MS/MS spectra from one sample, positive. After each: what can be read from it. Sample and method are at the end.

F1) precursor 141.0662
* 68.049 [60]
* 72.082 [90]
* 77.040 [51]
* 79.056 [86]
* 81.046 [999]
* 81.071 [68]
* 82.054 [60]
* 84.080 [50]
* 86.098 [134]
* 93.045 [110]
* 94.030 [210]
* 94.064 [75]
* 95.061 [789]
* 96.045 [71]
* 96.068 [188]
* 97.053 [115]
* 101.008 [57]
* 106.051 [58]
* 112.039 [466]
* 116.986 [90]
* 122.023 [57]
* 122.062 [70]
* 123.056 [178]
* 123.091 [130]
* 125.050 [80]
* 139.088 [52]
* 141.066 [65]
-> Likely formula C6H8N2O2 ([M+H]+, ion C6H9N2O2+). RT = 0.4 min.
Candidates for C6H8N2O2 [M+H]+, with the chance of each: imidazole propionate, O=C(O)CCc1c[nH]cn1 (0.46); 2-(1,2-dihydropyrazin-2-yl)acetic acid, O=C(O)CC1C=NC=CN1 (0.03); not listed (0.51)
Fragment ions: 141.066 C6H9N2O2+ precursor; 123.056 C6H7N2O+; 112.039 C5H6NO2+; 96.045 C5H6NO+; 95.061 C5H7N2+; 94.030 C5H4NO+; 93.045 C5H5N2+; 81.046 C4H5N2+; 68.049 C4H6N+

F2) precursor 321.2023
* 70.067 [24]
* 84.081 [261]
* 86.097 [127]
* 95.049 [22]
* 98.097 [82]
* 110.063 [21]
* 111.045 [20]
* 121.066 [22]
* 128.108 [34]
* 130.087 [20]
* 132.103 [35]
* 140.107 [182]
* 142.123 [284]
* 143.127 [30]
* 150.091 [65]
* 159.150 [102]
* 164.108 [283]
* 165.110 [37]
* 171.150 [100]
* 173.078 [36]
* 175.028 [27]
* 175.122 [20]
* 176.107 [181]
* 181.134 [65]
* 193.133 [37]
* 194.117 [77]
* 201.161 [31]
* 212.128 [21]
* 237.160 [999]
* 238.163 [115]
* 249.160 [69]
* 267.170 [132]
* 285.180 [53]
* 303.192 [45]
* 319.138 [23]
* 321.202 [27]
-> Likely formula C14H28N2O6 ([M+H]+, ion C14H29N2O6+). RT = 0.4 min.
Candidates for C14H28N2O6 [M+H]+, with the chance of each: CCC(=O)NCCCCCNCC(=O)C(O)C(O)C(O)CO (in silico) (0.20); not listed (0.80)
Fragment ions: 321.202 C14H29N2O6+ precursor; 303.192 C14H27N2O5+; 285.180 C14H25N2O4+; 267.170 C14H23N2O3+; 249.160 C14H21N2O2+; 237.160 C13H21N2O2+; 194.117 C11H16NO2+; 176.107 C11H14NO+; 171.150 C9H19N2O+; 164.108 C10H14NO+; 159.150 C8H19N2O+; 150.091 C9H12NO+; 142.123 C8H16NO+; 140.107 C8H14NO+; 98.097 C6H12N+; 86.097 C5H12N+; 84.081 C5H10N+

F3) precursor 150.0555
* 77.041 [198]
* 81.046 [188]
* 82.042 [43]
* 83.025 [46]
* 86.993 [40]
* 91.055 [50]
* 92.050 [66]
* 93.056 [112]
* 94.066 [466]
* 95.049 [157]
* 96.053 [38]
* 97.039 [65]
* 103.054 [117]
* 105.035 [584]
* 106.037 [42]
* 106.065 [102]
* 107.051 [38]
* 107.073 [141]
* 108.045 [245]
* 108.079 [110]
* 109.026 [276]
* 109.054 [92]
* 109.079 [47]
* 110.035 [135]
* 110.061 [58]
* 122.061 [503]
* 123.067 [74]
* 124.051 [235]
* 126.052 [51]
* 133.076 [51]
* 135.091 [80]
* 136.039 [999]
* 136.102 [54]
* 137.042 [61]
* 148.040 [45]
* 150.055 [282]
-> The ion is C8H8NO2+. RT = 0.4 min.
Candidates for C8H9NO3 [M+H-H2O]+, with the chance of each: Glycin, O=C(O)CNc1ccc(O)cc1 (0.15); 3-amino-4-methoxybenzoic acid, COc1ccc(C(=O)O)cc1N (0.03); Methyl 3-amino-4-hydroxybenzoate, COC(=O)c1ccc(O)c(N)c1 (0.03); not listed (0.79)
Fragment ions: 150.055 C8H8NO2+ precursor; 136.039 C7H6NO2+; 122.061 C7H8NO+; 108.045 C6H6NO+; 106.065 C7H8N+; 105.035 C7H5O+; 95.049 C6H7O+; 94.066 C6H8N+; 92.050 C6H6N+; 91.055 C7H7+; 77.041 C6H5+

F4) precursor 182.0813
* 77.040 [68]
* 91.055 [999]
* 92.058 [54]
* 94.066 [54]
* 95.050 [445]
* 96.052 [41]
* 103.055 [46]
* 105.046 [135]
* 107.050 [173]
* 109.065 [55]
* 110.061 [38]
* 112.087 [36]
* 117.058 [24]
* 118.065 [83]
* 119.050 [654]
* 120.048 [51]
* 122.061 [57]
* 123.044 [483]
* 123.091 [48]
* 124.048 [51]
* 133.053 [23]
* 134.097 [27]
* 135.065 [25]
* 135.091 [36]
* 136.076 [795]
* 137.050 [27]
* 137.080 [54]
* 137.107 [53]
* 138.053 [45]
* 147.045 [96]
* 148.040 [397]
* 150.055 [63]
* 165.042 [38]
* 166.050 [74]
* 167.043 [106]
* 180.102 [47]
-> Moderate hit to Tyrosine, NC(Cc1ccc(O)cc1)C(=O)O; C9H11NO3 as [M+H]+. The formula is firmer than the structure. RT = 0.4 min.
Fragment ions: 147.045 C9H7O2+; 136.076 C8H10NO+; 123.044 C7H7O2+; 119.050 C8H7O+; 118.065 C8H8N+; 109.065 C7H9O+; 107.050 C7H7O+; 103.055 C8H7+; 95.050 C6H7O+; 91.055 C7H7+; 77.040 C6H5+

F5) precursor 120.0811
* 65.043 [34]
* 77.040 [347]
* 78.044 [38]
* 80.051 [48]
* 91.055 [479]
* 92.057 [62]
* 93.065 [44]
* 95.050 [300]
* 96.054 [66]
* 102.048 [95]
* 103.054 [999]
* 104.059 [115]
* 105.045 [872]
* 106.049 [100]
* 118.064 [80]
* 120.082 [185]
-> The ion is C8H10N+. May be an in-source fragment. RT = 0.5 min.
Fragment ions: 120.082 C8H10N+ precursor; 103.054 C8H7+; 91.055 C7H7+; 80.051 C5H6N+; 77.040 C6H5+

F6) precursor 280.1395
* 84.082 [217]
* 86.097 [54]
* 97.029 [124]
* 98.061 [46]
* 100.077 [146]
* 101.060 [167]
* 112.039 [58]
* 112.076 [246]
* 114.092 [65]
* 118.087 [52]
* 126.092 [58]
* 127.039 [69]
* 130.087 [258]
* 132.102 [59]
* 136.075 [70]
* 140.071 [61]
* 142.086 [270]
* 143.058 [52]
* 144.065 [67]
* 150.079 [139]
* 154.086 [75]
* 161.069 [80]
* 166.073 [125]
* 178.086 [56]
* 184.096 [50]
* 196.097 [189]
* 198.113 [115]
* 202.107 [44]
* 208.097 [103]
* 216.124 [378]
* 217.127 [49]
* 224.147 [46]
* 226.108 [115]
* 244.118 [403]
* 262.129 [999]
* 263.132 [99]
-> Likely formula C11H21NO7 ([M+H]+, ion C11H22NO7+). RT = 0.3 min.
Fragment ions: 262.129 C11H20NO6+; 244.118 C11H18NO5+; 226.108 C11H16NO4+; 216.124 C10H18NO4+; 208.097 C11H14NO3+; 202.107 C9H16NO4+; 198.113 C10H16NO3+; 196.097 C10H14NO3+; 184.096 C9H14NO3+; 178.086 C10H12NO2+; 166.073 C5H12NO5+; 154.086 C8H12NO2+; 144.065 C6H10NO3+; 142.086 C7H12NO2+; 140.071 C7H10NO2+; 136.075 C8H10NO+; 132.102 C6H14NO2+; 130.087 C6H12NO2+; 127.039 C6H7O3+; 126.092 C7H12NO+; 118.087 C5H12NO2+; 114.092 C6H12NO+; 112.076 C6H10NO+; 112.039 C5H6NO2+; 101.060 C5H9O2+; 100.077 C5H10NO+; 98.061 C5H8NO+; 97.029 C5H5O2+; 86.097 C5H12N+; 84.082 C5H10N+

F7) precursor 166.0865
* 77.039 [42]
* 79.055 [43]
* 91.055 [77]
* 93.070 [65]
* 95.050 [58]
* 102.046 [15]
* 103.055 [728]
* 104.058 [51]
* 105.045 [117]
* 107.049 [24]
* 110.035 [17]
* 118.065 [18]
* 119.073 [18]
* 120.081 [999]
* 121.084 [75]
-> Neutral formula C9H11NO2 ([M+H]+); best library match Phenylalanine, SMILES NC(Cc1ccccc1)C(=O)O. RT = 0.4 min.
Fragment ions: 120.081 C8H10N+ phenylalanine immonium; 118.065 C8H8N+; 103.055 C8H7+; 95.050 C6H7O+; 93.070 C7H9+; 91.055 C7H7+ benzyl/tropylium; 79.055 C6H7+

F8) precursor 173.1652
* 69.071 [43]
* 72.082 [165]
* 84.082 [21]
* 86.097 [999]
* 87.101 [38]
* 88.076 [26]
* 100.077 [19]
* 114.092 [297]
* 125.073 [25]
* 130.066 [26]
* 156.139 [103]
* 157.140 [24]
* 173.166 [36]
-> Likely formula C9H20N2O ([M+H]+, ion C9H21N2O+). RT = 0.5 min.
Fragment ions: 173.166 C9H21N2O+ precursor; 156.139 C9H18NO+; 114.092 C6H12NO+; 86.097 C5H12N+; 72.082 C4H10N+; 69.071 C5H9+

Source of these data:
Sample origin: Homo sapiens
Mass spectrometer: impact
Method: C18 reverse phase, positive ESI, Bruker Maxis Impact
Material: feces
Clinical group: healthy
Extract: methanol-water (1:1)
Title: SEED Grants - - Fecal
